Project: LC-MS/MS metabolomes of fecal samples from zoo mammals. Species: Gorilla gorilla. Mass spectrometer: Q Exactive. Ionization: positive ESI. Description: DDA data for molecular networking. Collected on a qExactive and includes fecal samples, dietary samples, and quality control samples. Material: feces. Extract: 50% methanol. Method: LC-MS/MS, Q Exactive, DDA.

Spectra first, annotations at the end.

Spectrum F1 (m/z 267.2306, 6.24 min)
# over 50%
81.0699 [C6H9+ loss of C11H22O2],95.0855 [C7H11+ loss of C10H20O2],109.1012 [C8H13+ loss of C9H18O2]
# 20 to 50%
67.0544 [C5H7+],71.0492,83.0855 [C6H11+ loss of C11H20O2],93.0699 [C7H9+ loss of C10H22O2],121.1011 [C9H13+ loss of C8H18O2],123.1167 [C9H15+ loss of C8H16O2],135.1168 [C10H15+ loss of C7H16O2],149.1325 [C11H17+ loss of C6H14O2]
# 5 to 20%
55.0545 [C4H7+],69.0700 [C5H9+ loss of C12H22O2],85.0648 [C5H9O+ loss of C12H22O],97.1011 [C7H13+ loss of C10H18O2],107.0854 [C8H11+ loss of C9H20O2],249.2209 [C17H29O+ loss of H2O],267.2314 [C17H31O2+ precursor]
Spectrum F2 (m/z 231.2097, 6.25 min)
# over 50%
135.1167 [C10H15+ loss of C7H12],231.2105 [C17H27+ precursor]
# 20 to 50%
93.0698 [C7H9+ loss of C10H18],95.0854 [C7H11+ loss of C10H16],107.0854 [C8H11+ loss of C9H16],121.1011 [C9H13+ loss of C8H14],149.1324 [C11H17+ loss of C6H10]
# 5 to 20%
67.0543 [C5H7+ loss of C12H20],79.0542 [C6H7+ loss of C11H20],81.0698 [C6H9+ loss of C11H18],91.0542 [C7H7+ loss of C10H20],105.0698 [C8H9+ loss of C9H18],109.1011 [C8H13+ loss of C9H14],123.1169 [C9H15+ loss of C8H12],133.1011 [C10H13+ loss of C7H14],147.1167 [C11H15+ loss of C6H12],161.1324 [C12H17+ loss of C5H10],175.1480 [C13H19+ loss of C4H8]
Spectrum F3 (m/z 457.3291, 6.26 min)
# over 50%
95.0855 [C7H11+],119.0855 [C9H11+],121.1010 [C9H13+],177.1639 [C13H21+],189.1641 [C14H21+]
# 20 to 50%
81.0700 [C6H9+],107.0856 [C8H11+],109.1011 [C8H13+],133.1008 [C10H13+],135.1167 [C10H15+],147.1163 [C11H15+],149.1327 [C11H17+],161.1321 [C12H17+],173.1330 [C13H17+],175.1478 [C13H19+],203.1796 [C15H23+],245.1524,439.3187 [C29H43O3+ loss of H2O]
Spectrum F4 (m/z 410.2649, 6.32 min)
# over 50%
238.2527 [C16H32N+ loss of C3H9O6P]
# 20 to 50%
84.0807 [C5H10N+],256.2630 [C16H34NO+ loss of C3H7O5P]
# 5 to 20%
336.2290 [C16H35NO4P+ loss of C3H6O2],392.2553 [C19H39NO5P+ loss of H2O]
# up to 5%
130.0863,155.0105 [C3H8O5P+]
Spectrum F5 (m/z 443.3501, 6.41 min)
# over 50%
95.0854 [C7H11+],107.0854 [C8H11+],109.1011 [C8H13+],121.1011 [C9H13+],133.1010 [C10H13+],149.1324 [C11H17+],177.1636 [C13H21+],189.1636 [C14H21+],203.1791 [C15H23+],425.3405 [C29H45O2+ loss of H2O]
# 20 to 50%
111.0804 [C7H11O+],119.0854 [C9H11+],135.1166 [C10H15+],147.1168 [C11H15+],175.1480 [C13H19+],187.1480 [C14H19+],395.3301,413.3411
Spectrum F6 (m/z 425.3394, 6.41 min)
# over 50%
95.0854 [C7H11+],107.0854 [C8H11+],109.1012 [C8H13+],119.0855 [C9H11+],121.1011 [C9H13+],133.1011 [C10H13+],135.1167 [C10H15+],147.1167 [C11H15+],149.1324 [C11H17+],175.1481 [C13H19+],177.1637 [C13H21+],189.1636 [C14H21+],203.1793 [C15H23+],425.3411 [C29H45O2+ precursor]
# 20 to 50%
159.1168 [C12H15+],161.1324 [C12H17+],173.1325 [C13H17+],249.1846 [C16H25O2+ loss of C13H20]
Spectrum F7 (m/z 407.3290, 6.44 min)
# over 50%
95.0855 [C7H11+],407.3299 [C29H43O+ precursor]
# 20 to 50%
81.0699 [C6H9+],107.0853 [C8H11+],109.1010 [C8H13+],119.0858 [C9H11+],121.1014 [C9H13+],133.1014 [C10H13+],145.1012 [C11H13+],147.1165 [C11H15+],149.1323 [C11H17+],159.1167 [C12H15+],161.1317 [C12H17+],173.1326 [C13H17+],175.1482 [C13H19+],177.1637 [C13H21+],187.1484 [C14H19+],189.1637 [C14H21+]
Spectrum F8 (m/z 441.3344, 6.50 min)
# over 50%
177.1637 [C13H21+],187.1480 [C14H19+],189.1637 [C14H21+],201.1636 [C15H21+],203.1792 [C15H23+],395.3304 [C28H43O+ loss of CH2O2]
# 20 to 50%
95.0855 [C7H11+],109.1012 [C8H13+],119.0855 [C9H11+],149.1325 [C11H17+],163.1481 [C12H19+],175.1480 [C13H19+],219.1741,377.3199 [C28H41+ loss of CH2O2 + H2O]
# 5 to 20%
121.1011 [C9H13+],133.1012 [C10H13+],161.1324 [C12H17+],299.2580
Spectrum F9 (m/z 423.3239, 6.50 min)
# over 50%
175.1480 [C13H19+],187.1479 [C14H19+],189.1635 [C14H21+],201.1635 [C15H21+]
# 20 to 50%
95.0854 [C7H11+],107.0854 [C8H11+],119.0855 [C9H11+],133.1010 [C10H13+],147.1167 [C11H15+],159.1167 [C12H15+],161.1324 [C12H17+],163.1480 [C12H19+],173.1324 [C13H17+],177.1636 [C13H21+],203.1793 [C15H23+],215.1793 [C16H23+],377.3195 [C28H41+ loss of CH2O2],423.3271 [C29H43O2+ precursor]
Spectrum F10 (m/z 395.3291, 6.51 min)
# over 50%
95.0854 [C7H11+],163.1481 [C12H19+],177.1637 [C13H21+],187.1480 [C14H19+],189.1636 [C14H21+],203.1793 [C15H23+ loss of C13H20O],395.3298 [C28H43O+ precursor]
# 20 to 50%
81.0699 [C6H9+],107.0855 [C8H11+],109.1012 [C8H13+],119.0855 [C9H11+],121.1011 [C9H13+],133.1011 [C10H13+],149.1324 [C11H17+],175.1478 [C13H19+],201.1633 [C15H21+ loss of C13H22O],219.1742 [C15H23O+ loss of C13H20],377.3198 [C28H41+ loss of H2O]
Spectrum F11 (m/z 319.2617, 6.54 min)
# over 50%
67.0543 [C5H7+],81.0699 [C6H9+],93.0698 [C7H9+],95.0855 [C7H11+],113.0597 [C6H9O2+]
# 20 to 50%
69.0701 [C5H9+],79.0541 [C6H7+],87.0440 [C4H7O2+],91.0541 [C7H7+],107.0854 [C8H11+],109.1012 [C8H13+],119.0855 [C9H11+],121.1013 [C9H13+ loss of C12H22O2],123.1167 [C9H15+ loss of C12H20O2],131.0856 [C10H11+ loss of C11H24O2],133.1012 [C10H13+ loss of C11H22O2],147.1171 [C11H15+ loss of C10H20O2]
# 5 to 20%
105.0698 [C8H9+]
Spectrum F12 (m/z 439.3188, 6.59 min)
# over 50%
95.0855 [C7H11+],121.1011 [C9H13+],147.1169 [C11H15+],159.1168 [C12H15+],161.1323 [C12H17+],245.1531 [C16H21O2+ loss of C13H22O],421.3098 [C29H41O2+ loss of H2O]
# 20 to 50%
107.0855 [C8H11+],109.1012 [C8H13+],119.0848 [C9H11+],133.1010 [C10H13+],135.1168 [C10H15+],145.1009 [C11H13+],193.1221,199.1485 [C15H19+],201.1635 [C15H21+],229.1949 [C17H25+],439.3236 [C29H43O3+ precursor]
Spectrum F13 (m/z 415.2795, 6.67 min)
# over 50%
95.0854 [C7H11+],415.2773 [C24H40NaO4+ precursor]
# 20 to 50%
81.0698 [C6H9+],107.0855 [C8H11+],109.1012 [C8H13+],119.0856 [C9H11+],121.1008 [C9H13+],125.0961,135.1166 [C10H15+],147.1167 [C11H15+],149.1322 [C11H17+],161.1327 [C12H17+],175.1480 [C13H19+],215.1796 [C16H23+],243.2115 [C18H27+ loss of C6H13NaO4],279.1944,305.2111,319.2265
Spectrum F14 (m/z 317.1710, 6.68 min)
# over 50%
317.1719 [C17H26NaO4+ precursor]
# 5 to 20%
81.0336 [C5H5O+],81.0699 [C6H9+],95.0856 [C7H11+],109.1012 [C8H13+]
# up to 5%
62.0603,71.0855 [C5H11+],93.0704 [C7H9+],99.0806 [C6H11O+],107.0857 [C8H11+],116.0707,131.0858 [C10H11+ loss of C7H15NaO4],133.1006 [C10H13+ loss of C7H13NaO4],145.1005 [C11H13+ loss of C6H13NaO4],221.0409,230.2472,271.1215
Spectrum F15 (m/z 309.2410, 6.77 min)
# over 50%
67.0543 [C5H7+],81.0698 [C6H9+],93.0698 [C7H9+],95.0854 [C7H11+]
# 20 to 50%
55.0545 [C4H7+],69.0699 [C5H9+],79.0542 [C6H7+],107.0854 [C8H11+],109.1011 [C8H13+],121.1011 [C9H13+ loss of C10H20O3]
# 5 to 20%
83.0854 [C6H11+],91.0541 [C7H7+],97.1011 [C7H13+],105.0698 [C8H9+],119.0855 [C9H11+ loss of C10H22O3],123.1167 [C9H15+ loss of C10H18O3],135.1167 [C10H15+ loss of C9H18O3],149.1324 [C11H17+ loss of C8H16O3]
Spectrum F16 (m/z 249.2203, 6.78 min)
# over 50%
67.0543 [C5H7+ loss of C12H22O],81.0699 [C6H9+ loss of C11H20O],95.0854 [C7H11+ loss of C10H18O],109.1012 [C8H13+ loss of C9H16O],135.1167 [C10H15+ loss of C7H14O],249.2209 [C17H29O+ precursor]
# 20 to 50%
93.0698 [C7H9+ loss of C10H20O],107.0855 [C8H11+ loss of C9H18O],121.1011 [C9H13+ loss of C8H16O],149.1325 [C11H17+ loss of C6H12O]
# 5 to 20%
69.0700 [C5H9+ loss of C12H20O],71.0492 [C4H7O+ loss of C13H22],79.0542 [C6H7+ loss of C11H22O],83.0855 [C6H11+ loss of C11H18O],97.1011 [C7H13+ loss of C10H16O],123.1167 [C9H15+ loss of C8H14O],133.1011 [C10H13+ loss of C7H16O],231.2104 [C17H27+ loss of H2O]
Spectrum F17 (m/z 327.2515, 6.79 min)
# over 50%
81.0699 [C6H9+],95.0855 [C7H11+],109.1011 [C8H13+]
# 20 to 50%
67.0544 [C5H7+],69.0700 [C5H9+],83.0855 [C6H11+],93.0698 [C7H9+],107.0856 [C8H11+],121.1014 [C9H13+],123.1169 [C9H15+],135.1166 [C10H15+ loss of C9H20O4],149.1323 [C11H17+ loss of C8H18O4],153.1273 [C10H17O+ loss of C9H18O3],235.8955,262.8953,263.8901,285.1824,286.1851
Spectrum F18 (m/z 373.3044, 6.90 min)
# over 50%
62.0602 [C2H8NO+],101.0709 [C4H9N2O+]
# 20 to 50%
119.0815 [C4H11N2O2+]
# 5 to 20%
72.0444 [C3H6NO+],143.0814 [C6H11N2O2+],237.2209 [C16H29O+ loss of C4H12N2O3],266.2475 [C17H32NO+ loss of C3H9NO3],337.2845 [C20H37N2O2+ loss of 2 H2O],355.2950 [C20H39N2O3+ loss of H2O]
Spectrum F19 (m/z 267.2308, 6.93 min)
# over 50%
81.0699 [C6H9+ loss of C11H22O2],95.0854 [C7H11+ loss of C10H20O2],109.1012 [C8H13+ loss of C9H18O2]
# 20 to 50%
67.0544 [C5H7+],83.0854 [C6H11+ loss of C11H20O2],93.0699 [C7H9+ loss of C10H22O2],121.1011 [C9H13+ loss of C8H18O2],123.1168 [C9H15+ loss of C8H16O2],135.1167 [C10H15+ loss of C7H16O2],149.1325 [C11H17+ loss of C6H14O2]
# 5 to 20%
69.0699 [C5H9+ loss of C12H22O2],71.0492 [C4H7O+ loss of C13H24O],87.0440 [C4H7O2+ loss of C13H24],97.1011 [C7H13+ loss of C10H18O2],107.0855 [C8H11+ loss of C9H20O2],113.0596 [C6H9O2+ loss of C11H22],249.2216 [C17H29O+ loss of H2O],267.2316 [C17H31O2+ precursor]
Spectrum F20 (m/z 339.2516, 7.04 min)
# over 50%
303.2314 [C20H31O2+ loss of 2 H2O]
# 20 to 50%
81.0698 [C6H9+],95.0854 [C7H11+],285.2205 [C20H29O+ loss of 3 H2O]
# 5 to 20%
97.1012 [C7H13+],109.1010 [C8H13+],121.1011 [C9H13+],123.1169 [C9H15+],147.1169 [C11H15+ loss of C9H20O4],149.1322 [C11H17+ loss of C9H18O4],173.1322 [C13H17+ loss of C7H18O4],191.1431 [C13H19O+ loss of C7H16O3],201.0714,209.1539 [C13H21O2+ loss of C7H14O2],257.2254 [C19H29+ loss of CH6O4],267.2104 [C20H27+ loss of H8O4],275.2365 [C19H31O+ loss of CH2O2 + H2O],321.2406

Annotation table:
F1 (267.2306): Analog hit: FA 20:2 | [M+H]+ | delta -42.0470 | -C3H6. That gives C17H30O2 ([M+H]+). Likely change: C3H6 fewer (shorter chain). The scaffold is a hypothesis.
F2 (231.2097): The ion is C17H27+.
Chance of each structure for C17H28O [M+H-H2O]+: OC1(C2CCC3CCCCC3C2)C2CCCCC21 0.09; 8-(cyclohepten-1-yl)spiro[4.5]decan-8-ol, OC1(C2=CCCCCC2)CCC2(CCCC2)CC1 0.05; di(cycloocten-1-yl)methanol, OC(C1=CCCCCCC1)C1=CCCCCCC1 0.04; not listed 0.82
F3 (457.3291): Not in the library, but it fragments like Betulonic acid (C=C(C)C1CCC2(C(=O)O)CCC3(C)C(CCC4C5(C)CCC(=O)C(C)(C)C5CCC43C)C12) offset by +1.9793 = +O -CH2. Formula C29H44O4, [M+H]+. The scaffold is a hypothesis.
F4 (410.2649): Lipid LPE O-14:1 (C19H40NO6P, [M+H]+); chains and positions are not fixed.
F5 (443.3501): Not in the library, but it fragments like Soyaspongenol C (CC1(C)C=CC2(C)CCC3(C)C(=CCC4C5(C)CCC(O)C(C)(CO)C5CCC43C)C2C1) offset by +1.9793 = +O -CH2. Formula C29H46O3, [M+H]+. The link is tentative.
F6 (425.3394): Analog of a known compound (CC(=CCCC(C)C1CCC2(C)C3=CCC4C(C)(C)C(=O)CCC4(C)C3CCC12C)C(=O)O); mass difference -30.0106, -CH2O. So [M+H]+ of C29H44O2. The link is tentative. Possibly an in-source product of F5.
F7 (407.3290): The ion is C29H43O+. Likely class: Prenol lipids.
F8 (441.3344): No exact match. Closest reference: arjunic acid, CC1(C)CCC2(C(=O)O)CCC3(C)C(=CCC4C5(C)CC(O)C(O)C(C)(C)C5CCC43C)C2C1O ([M+H-H2O]+ 471.3469), shifted by -30.0106 (-CH2O). Ion formula C29H45O3+. The link is tentative.
F9 (423.3239): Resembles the [M+H-H2O]+ spectrum of 3-Hydroxy-11-ursen-28,13-olide (CC1CCC23CCC4(C)C5(C)CCC6C(C)(C)C(O)CCC6(C)C5C=CC4(OC2=O)C3C1C, m/z 437.3414); the precursor differs by -CH2. That gives C29H43O2+. Treat the relationship as a lead only.
F10 (395.3291): The ion is C28H43O+. May be an in-source fragment of F8.
F11 (319.2617): The ion is C21H35O2+.
F12 (439.3188): Level 3: related to the [M+H-H2O]+ ion of Maslinic acid, CC1(C)CCC2(C(=O)O)CCC3(C)C(=CCC4C5(C)CC(O)C(O)C(C)(C)C5CCC43C)C2C1, with -CH4 (-16.0313 Da). Ion formula C29H43O3+. The formula is firmer than the structure.
F13 (415.2795): Formula C24H40O4, ion [M+Na]+. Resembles Deoxycholic acid (C(CC(=O)O)C(C)C1CCC2C3CCC4CC(O)CCC4(C)C3CC(O)C12C) but not peak for peak; possibly an isomer.
F14 (317.1710): Likely formula C17H26O4 ([M+Na]+, ion C17H26NaO4+).
F15 (309.2410): The ion is C19H33O3+. Estimated probability 1.00.
F16 (249.2203): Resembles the [M+H-H2O]+ spectrum of FA 16:1 (m/z 237.2213); the precursor differs by +C. Ion formula C17H29O+.
F17 (327.2515): The ion is C19H35O4+.
F18 (373.3044): Likely formula C20H40N2O4 ([M+H]+, ion C20H41N2O4+). Likely class: Carboxylic acids and derivatives.
Chance of each structure for C20H40N2O4 [M+H]+: CCCCCCCCCCCCCC(O)CC(=O)NCC(=O)NCCO (in silico) 0.20; not listed 0.80
F19 (267.2308): The ion is C17H31O2+. Estimated probability 0.99.
F20 (339.2516): The ion is C20H35O4+. Estimated probability 1.00.
